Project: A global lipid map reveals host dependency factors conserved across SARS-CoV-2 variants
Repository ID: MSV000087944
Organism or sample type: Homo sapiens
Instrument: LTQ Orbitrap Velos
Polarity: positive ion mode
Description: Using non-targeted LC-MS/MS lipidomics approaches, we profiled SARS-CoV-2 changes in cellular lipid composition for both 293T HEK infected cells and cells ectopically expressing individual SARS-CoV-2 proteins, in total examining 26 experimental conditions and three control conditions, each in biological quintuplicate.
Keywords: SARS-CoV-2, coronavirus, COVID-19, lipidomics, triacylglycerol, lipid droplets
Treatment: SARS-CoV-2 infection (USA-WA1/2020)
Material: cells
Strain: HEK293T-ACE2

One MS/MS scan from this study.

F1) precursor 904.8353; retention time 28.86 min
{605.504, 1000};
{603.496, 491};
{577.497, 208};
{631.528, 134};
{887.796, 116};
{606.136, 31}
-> Composition C57H110NO6+; not identified further. Class: Glycerolipids. (p = 0.99).
Fragment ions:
605.504 C37H67NO5+•
